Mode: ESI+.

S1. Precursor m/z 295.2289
93.0691 93 <C7H9+>; 99.0789 311; 107.0859 135 <C8H11+>; 109.1009 142 <C8H13+>; 123.1215 77; 133.1015 111 <C10H13+>; 151.1151 120; 153.1323 84; 161.1307 215; 179.1439 236 <C12H19O+>; 180.1463 135; 185.1332 84; 221.1546 118 <C14H21O2+ (C4H10O lost)>; 241.1924 144; 259.2120 122; 277.2181 1000 <C18H29O2+ (H2O lost)>; 278.2203 140; 295.2281 225 <C18H31O3+ precursor>
Ion formula C18H31O3+; adduct and structure open. RT = 7.8 min

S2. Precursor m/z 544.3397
86.0949 30; 104.1066 229 <C5H14NO+>; 125.0008 30; 135.1183 19; 146.9826 133 <C2H5NaO4P+>; 184.0753 228; 339.2916 60 <C21H39O3+>; 340.2921 26; 441.2446 15; 485.2681 486 <C23H43NaO7P+ (C3H9N lost)>; 486.2679 149; 487.2635 20; 504.3497 16; 541.3318 38; 541.8337 35; 542.3303 13; 542.8056 14; 544.3379 1000 <C26H52NNaO7P+ precursor>
C26H52NNaO7P+; most likely C26H52NO7P as [M+Na]+. No structure assigned. Class: Glycerophospholipids. RT = 7.9 min

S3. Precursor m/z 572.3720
86.0962 12; 88.0396 15; 104.1060 30; 124.9987 57 <C2H6O4P+>; 155.0138 18; 184.0749 1000; 185.0786 44; 186.0771 14; 191.1478 14; 297.2579 12; 315.2668 12; 389.3054 64 <C25H41O3+>; 390.3093 28; 469.2722 18; 504.3525 14; 552.3270 14; 570.3605 88; 572.3708 473 <C30H55NO7P+ precursor>
Lipid: LPC 22:4 (C30H54NO7P, [M+H]+). RT = 7.9 min

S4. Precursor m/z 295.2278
81.0698 108 <C6H9+>; 99.0801 297 <C6H11O+>; 105.0689 154 <C8H9+>; 107.0846 167 <C8H11+>; 121.1011 103 <C9H13+>; 135.0828 89; 143.0849 124 <C11H11+>; 151.1114 274 <C10H15O+>; 151.1443 103; 152.1158 95; 153.1299 97; 161.1332 287 <C12H17+>; 163.1496 112 <C12H19+>; 179.1428 567 <C12H19O+>; 277.2190 1000 <C18H29O2+ (H2O lost)>; 278.2204 331; 293.3016 110; 295.2268 365 <C18H31O3+ precursor>
Ion formula C18H31O3+; adduct and structure open. RT = 7.9 min

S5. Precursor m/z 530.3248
93.0703 14; 145.0859 17 <C7H13O3+>; 173.0218 14; 198.0513 13; 216.0648 30; 285.2439 13; 286.2372 8; 315.2699 28 <C22H35O+>; 358.3086 30; 359.3149 12; 389.3070 375 <C25H41O3+>; 390.3094 99; 469.2803 14; 487.2835 28 <C25H44O7P+ (C2H5N lost)>; 512.3120 158 <C27H47NO6P+ (H2O lost)>; 513.3146 39; 527.3564 8; 530.3247 1000 <C27H49NO7P+ precursor>
[M+H]+ of LPE 22:4, C27H48NO7P. RT = 7.9 min

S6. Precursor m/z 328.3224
85.1035 30; 104.1088 25; 105.0766 26; 119.8420 29; 135.1179 42 <C10H15+>; 143.1053 27; 163.1505 29; 167.0453 27; 184.0775 26; 248.2548 26; 279.2073 29; 280.3051 157; 289.6801 38; 310.3118 1000 <C20H40NO+ (H2O lost)>; 311.3169 184; 312.2669 38; 312.2961 36; 328.3230 132 <C20H42NO2+ precursor>
C20H42NO2+; most likely C20H41NO2 as [M+H]+. No structure assigned. RT = 7.9 min

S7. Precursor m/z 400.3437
85.0273 134 <C4H5O2+>; 86.0312 9; 144.1031 9 <C7H14NO2+>; 239.2369 10 <C16H31O+>; 341.2722 39 <C20H37O4+ (C3H9N lost)>; 342.2740 10; 400.3434 1000 <C23H46NO4+ precursor>
Fragments are those of a acylcarnitine. Mass fits CAR 16:0, C23H45NO4, as [M+H]+. RT = 8.0 min

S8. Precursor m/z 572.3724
86.0959 23; 104.1066 190 <C5H14NO+>; 124.9998 42 <C2H6O4P+>; 139.1090 14; 163.0177 13; 166.0652 24; 184.0423 13; 184.0748 688; 185.0782 39; 258.1110 24; 389.2990 18; 511.2806 76; 512.2798 41; 554.3639 48 <C30H53NO6P+ (H2O lost)>; 555.3621 23; 570.3536 171; 570.4797 14; 572.3712 1000 <C30H55NO7P+ precursor>
lysophosphatidylcholine; LPC 22:4; C30H54NO7P; [M+H]+. RT = 8.1 min

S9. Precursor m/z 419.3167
145.1015 145 <C11H13+>; 159.1142 85; 161.1344 124 <C12H17+>; 183.1196 79; 187.1555 81; 199.1475 143 <C15H19+>; 213.1700 80; 309.2590 510 <C23H33+>; 310.2681 90; 319.2392 90; 337.2559 299 <C24H33O+ (C2H10O3 lost)>; 355.2645 492 <C24H35O2+ (C2H8O2 lost)>; 356.2706 150; 373.2714 664 <C24H37O3+ (C2H6O lost)>; 374.2806 126; 383.3014 161; 399.3276 189; 419.3162 1000 <C26H43O4+ precursor>
Ion formula C26H43O4+; adduct and structure open. Class: Steroids and steroid derivatives. RT = 8.1 min

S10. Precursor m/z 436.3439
145.1025 120 <C11H13+>; 147.1166 73 <C11H15+>; 201.1630 94 <C15H21+>; 213.1649 90 <C16H21+>; 309.2592 378 <C23H33+>; 310.2661 65; 311.2699 63; 321.2069 55 <C19H29O4+>; 337.2520 84 <C24H33O+ (C2H13NO3 lost)>; 355.2621 553 <C24H35O2+ (C2H11NO2 lost)>; 356.2706 133; 373.2725 395 <C24H37O3+ (C2H9NO lost)>; 374.2755 65; 383.2957 102 <C26H39O2+ (2 H2O + NH3 lost)>; 417.2886 57; 419.2464 72; 419.3178 1000 <C26H43O4+ (NH3 lost)>; 420.3156 193 <C25H42NO4+ (CH4 lost)>
Ion formula C26H46NO4+; adduct and structure open. Class: Steroids and steroid derivatives. RT = 8.1 min

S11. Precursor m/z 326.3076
81.0695 194 <C6H9+>; 83.0847 252 <C6H11+>; 107.0789 88; 111.0811 96 <C7H11O+>; 167.1004 96; 183.1423 85; 264.2454 82; 265.2523 82 <C18H33O+ (C2H7NO lost)>; 279.2062 82; 279.2310 122; 286.3155 117; 307.1886 101; 308.1776 117; 308.3007 130; 309.2792 788 <C20H37O2+ (NH3 lost)>; 310.2836 109; 316.7094 93; 326.3089 1000 <C20H40NO2+ precursor>
Ion formula C20H40NO2+; adduct and structure open. RT = 8.2 min

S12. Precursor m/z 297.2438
79.0548 95 <C6H7+>; 91.0561 110; 99.0803 129 <C6H11O+>; 112.0295 83; 123.1152 115; 142.9918 85; 147.1210 107; 149.1024 127; 151.1104 117; 165.1264 154 <C11H17O+>; 179.1465 102; 222.1611 85; 262.2321 100; 277.1595 102; 278.2164 110; 279.2308 1000 <C18H31O2+ (H2O lost)>; 280.2328 251; 297.2474 283
Ion formula C18H33O3+; adduct and structure open. RT = 8.2 min

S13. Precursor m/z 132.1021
86.0953 1000 <C5H12N+ (CH2O2 lost)>; 87.8841 46; 106.0199 55; 121.0342 46; 132.1009 861 <C6H14NO2+ precursor>
C6H14NO2+; most likely C6H13NO2 as [M+H]+. No structure assigned. Class: Carboxylic acids and derivatives. RT = 8.2 min.
Ranked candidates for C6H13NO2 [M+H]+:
- Isoleucine, CCC(C)C(N)C(=O)O, p=30%
- Leucine, CC(C)CC(N)C(=O)O, p=5%
- something else, p=65%

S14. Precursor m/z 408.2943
81.0689 390 <C6H9+>; 83.0852 93 <C6H11+>; 95.0845 161 <C7H11+>; 105.0697 78 <C8H9+>; 107.0849 124 <C8H11+>; 109.1030 184; 119.0138 73; 121.1012 231 <C9H13+>; 123.1176 333 <C9H15+>; 135.1181 161 <C10H15+>; 136.0425 1000 <C4H10NO2S+>; 137.1338 211 <C10H17+>; 138.0409 81; 149.1348 333; 189.1639 84 <C14H21+>; 273.2597 189; 393.3138 79; 408.2912 724 <C24H42NO2S+ precursor>
C24H42NO2S+; most likely C24H41NO2S as [M+H]+. No structure assigned. Class: Prenol lipids. RT = 8.2 min.
Ranked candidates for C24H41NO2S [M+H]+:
- COC(=O)C(N)CSCC=C(C)CCC=C(C)CCC=C(C)CCC=C(C)C, p=33%
- COC(=O)C(CS)NCC=C(C)CCC=C(C)CCC=C(C)CCC=C(C)C, p=5%
- COC(=O)C(N)CSC(C=C(C)CCC=C(C)C)CC=C(C)CCC=C(C)C, p=3%
- something else, p=59%

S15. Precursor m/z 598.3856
86.0943 24; 104.1068 257 <C5H14NO+>; 116.0690 22; 125.0016 46 <C2H6O4P+>; 155.0127 71; 159.0048 22; 184.0742 839 <C5H15NO4P+>; 185.0772 64; 317.0609 32; 341.3084 646; 342.3080 99; 343.3353 22; 565.3062 23; 566.3195 25; 580.3688 78; 583.3226 175; 584.3360 46; 598.3875 1000 <C32H57NO7P+ precursor>
lysophosphatidylcholine; LPC 24:5; C32H56NO7P; [M+H]+. RT = 8.3 min

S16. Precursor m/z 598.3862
95.0814 39; 104.1071 240 <C5H14NO+>; 133.1016 48 <C10H13+>; 155.0092 73; 184.0745 1000 <C5H15NO4P+>; 186.1535 48; 261.0381 46; 286.1649 59; 335.0639 52; 340.2711 44; 341.3053 612 <C21H41O3+>; 342.3110 86; 362.2719 37; 580.3686 48; 583.3315 64; 595.3730 71; 596.3875 56; 598.3863 914 <C32H57NO7P+ precursor>
[M+H]+ of LPC 24:5, C32H56NO7P (rule-based lipid annotation). RT = 8.3 min

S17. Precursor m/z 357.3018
81.0688 341 <C6H9+>; 95.0850 209 <C7H11+>; 97.0991 84; 109.0996 96; 111.1166 113 <C8H15+>; 121.1005 161 <C9H13+>; 135.1197 164; 149.1323 130 <C11H17+>; 163.1494 118 <C12H19+>; 165.1670 133; 247.2448 216 <C18H31+>; 265.2558 1000 <C18H33O+ (C3H8O3 lost)>; 266.2565 151; 279.2306 86; 283.2678 115; 339.2905 506 <C21H39O3+ (H2O lost)>; 340.2919 110; 357.3020 283 <C21H41O4+ precursor>
Level 3: C21H40O4 | [M+H]+ | MG 18:1 or isomer. RT = 8.4 min

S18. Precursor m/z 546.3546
86.0954 41 <C5H12N+>; 104.1060 217 <C5H14NO+>; 146.9835 93; 184.0749 54; 341.3067 114 <C21H41O3+>; 342.3109 26; 461.2625 21; 477.2278 27; 487.2807 536 <C23H45NaO7P+ (C3H9N lost)>; 488.2813 137; 489.2905 26; 506.3613 15; 524.3772 49; 543.3447 73; 543.8694 22; 544.3445 64; 544.8493 18; 546.3542 1000 <C26H54NNaO7P+ precursor>
C26H54NO7P, [M+Na]+: LPC 18:0 or an isomer (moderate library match). Compound class: lysophosphatidylcholine. RT = 8.4 min

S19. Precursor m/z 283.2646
83.0855 344 <C6H11+>; 85.0998 236; 97.0642 189 <C6H9O+>; 97.1009 278 <C7H13+>; 121.1016 360 <C9H13+>; 135.1178 347 <C10H15+>; 139.1130 202 <C9H15O+>; 149.1327 315 <C11H17+>; 153.1282 263 <C10H17O+>; 157.1241 224 <C9H17O2+>; 163.1490 225; 185.1557 218 <C11H21O2+ (C7H14 lost)>; 191.1811 227; 247.2439 793 <C18H31+ (2 H2O lost)>; 248.2454 178; 265.2538 1000 <C18H33O+ (H2O lost)>; 266.2592 248; 283.2667 446 <C18H35O2+ precursor>
Ion formula C18H35O2+; adduct and structure open. RT = 8.4 min

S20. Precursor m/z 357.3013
81.0675 194; 86.1078 86; 109.1003 115 <C8H13+>; 123.1214 159; 135.1159 137 <C10H15+>; 185.1541 86 <C11H21O2+>; 247.2447 229 <C18H31+>; 265.2541 1000 <C18H33O+ (C3H8O3 lost)>; 266.2557 157; 271.1706 96; 277.2125 90; 283.2598 112; 301.2764 86 <C18H37O3+ (C3H4O lost)>; 305.2523 119; 323.2505 104; 339.2864 297; 340.2940 127; 357.2969 319 <C21H41O4+ precursor>
Ion formula C21H41O4+; adduct and structure open. RT = 8.4 min

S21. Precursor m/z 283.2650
81.0683 193; 83.0845 292 <C6H11+>; 85.1005 228 <C6H13+>; 95.0850 209 <C7H11+>; 97.1009 257 <C7H13+>; 121.1014 185 <C9H13+>; 125.0962 280 <C8H13O+>; 135.1181 346 <C10H15+>; 139.1121 310 <C9H15O+>; 149.1331 210 <C11H17+>; 153.1285 240 <C10H17O+>; 163.1497 188; 167.1446 247 <C11H19O+>; 181.1598 227 <C12H21O+>; 247.2436 650 <C18H31+ (2 H2O lost)>; 265.2547 1000 <C18H33O+ (H2O lost)>; 266.2574 296; 283.2653 549 <C18H35O2+ precursor>
Ion formula C18H35O2+; adduct and structure open. RT = 8.4 min

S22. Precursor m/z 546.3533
86.0954 34 <C5H12N+>; 104.1068 204 <C5H14NO+>; 105.1104 6; 146.9832 69; 164.9922 9; 184.0744 91; 341.2687 8; 341.3111 59; 342.3104 14; 443.2530 11; 444.2480 7; 487.2810 457 <C23H45NaO7P+ (C3H9N lost)>; 488.2831 125; 489.2857 21; 543.3458 33; 543.8418 22; 544.3377 18; 546.3538 1000 <C26H54NNaO7P+ precursor>
LPC 18:0, C26H54NO7P, [M+Na]+ (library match). RT = 8.4 min

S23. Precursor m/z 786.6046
125.0013 25; 184.0750 1000; 185.0775 74; 186.0833 14; 352.2869 13; 445.2736 33; 447.2877 18; 466.3334 15; 486.3122 14; 487.3190 13; 488.3100 33; 489.3181 18; 490.3272 41 <C25H49NO6P+>; 605.5493 102; 606.5516 46; 782.5687 40; 783.5768 25; 786.6017 245 <C44H85NO8P+ precursor>
[M+H]+ of PC 36:2, C44H84NO8P (rule-based lipid annotation). RT = 8.6 min

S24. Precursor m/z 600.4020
86.0965 68 <C5H12N+>; 104.1070 427 <C5H14NO+>; 121.1021 54 <C9H13+>; 124.9974 114; 184.0456 64; 184.0743 922 <C5H15NO4P+>; 279.2360 59; 304.1569 60 <C17H22NO4+>; 321.3368 48; 426.8467 48; 446.7869 52; 449.8099 48; 466.3221 65; 497.2928 52; 541.8322 50; 582.4063 80; 598.3830 124; 600.4028 1000 <C32H59NO7P+ precursor>
Level 3: LPC 24:4 | C32H58NO7P | [M+H]+. RT = 8.7 min

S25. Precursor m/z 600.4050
104.1080 295 <C5H14NO+>; 158.0841 41; 184.0744 621 <C5H15NO4P+>; 185.0783 73; 231.1781 41; 258.1096 50 <C8H21NO6P+>; 269.0152 42; 307.2000 49; 340.3322 48; 344.1602 41 <C16H27NO5P+>; 398.1415 49; 440.7979 55; 444.3600 47 <C25H51NO3P+>; 581.4677 49; 586.3882 55 <C31H57NO7P+ (CH2 lost)>; 597.3767 59; 598.3874 76; 600.4040 1000 <C32H59NO7P+ precursor>
lysophosphatidylcholine; LPC 24:4; C32H58NO7P; [M+H]+. RT = 8.7 min

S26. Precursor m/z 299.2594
81.0679 52; 83.0842 49; 97.1005 57 <C7H13+>; 111.1160 47 <C8H15+>; 121.1008 40 <C9H13+>; 123.1167 89 <C9H15+>; 125.1323 52 <C9H17+>; 141.1281 194 <C9H17O+>; 149.1306 30; 181.1592 26 <C12H21O+>; 221.2297 32; 245.2255 86 <C18H29+ (3 H2O lost)>; 253.2530 86 <C17H33O+ (CH2O2 lost)>; 263.2380 71 <C18H31O+ (2 H2O lost)>; 281.2499 143 <C18H33O2+ (H2O lost)>; 282.2578 40; 297.2414 35; 299.2593 1000 <C18H35O3+ precursor>
Ion formula C18H35O3+; adduct and structure open. RT = 8.7 min

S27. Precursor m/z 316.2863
83.0846 107 <C6H11+>; 93.0567 89; 95.0857 152 <C7H11+>; 111.1177 81 <C8H15+>; 118.9214 89; 123.1179 74 <C9H15+>; 141.1276 165 <C9H17O+>; 200.1485 51; 245.2305 66; 253.2585 66; 254.2552 52; 263.2373 109 <C18H31O+ (2 H2O + NH3 lost)>; 268.2538 58; 281.2498 123 <C18H33O2+ (H2O + NH3 lost)>; 291.6782 52; 299.2614 1000 <C18H35O3+ (NH3 lost)>; 300.2635 378; 314.2807 67
C18H38NO3+; most likely C18H34O3 as [M+NH4]+. No structure assigned. Class: Fatty Acyls. RT = 8.8 min.
Ranked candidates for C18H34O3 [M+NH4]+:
- 10-Oxooctadecanoic acid, CCCCCCCCC(=O)CCCCCCCCC(=O)O, p=28%
- FA 18:1+1O, CCCCCCCCC1OC1CCCCCCCC(=O)O, p=5%
- something else, p=67%

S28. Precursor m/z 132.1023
86.0957 1000 <C5H12N+ (CH2O2 lost)>; 87.1027 107; 132.1031 954 <C6H14NO2+ precursor>
C6H14NO2+; most likely C6H13NO2 as [M+H]+. No structure assigned. RT = 8.8 min.
Ranked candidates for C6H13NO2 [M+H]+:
- Leucine, CC(C)CC(N)C(=O)O, p=28%
- Isoleucine, CCC(C)C(N)C(=O)O, p=8%
- something else, p=64%

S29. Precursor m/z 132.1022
75.0236 13; 86.0958 771 <C5H12N+ (CH2O2 lost)>; 87.0986 95; 90.9417 18; 114.0908 15; 132.1021 1000 <C6H14NO2+ precursor>
C6H14NO2+; most likely C6H13NO2 as [M+H]+. No structure assigned. Class: Carboxylic acids and derivatives. RT = 8.8 min.
Ranked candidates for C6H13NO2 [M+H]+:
- 2-(propylamino)propanoic acid, CCCNC(C)C(=O)O, p=7%
- Leucine, CC(C)CC(N)C(=O)O, p=7%
- something else, p=86%

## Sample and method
Organism: Mus musculus
MS platform: maXis
Study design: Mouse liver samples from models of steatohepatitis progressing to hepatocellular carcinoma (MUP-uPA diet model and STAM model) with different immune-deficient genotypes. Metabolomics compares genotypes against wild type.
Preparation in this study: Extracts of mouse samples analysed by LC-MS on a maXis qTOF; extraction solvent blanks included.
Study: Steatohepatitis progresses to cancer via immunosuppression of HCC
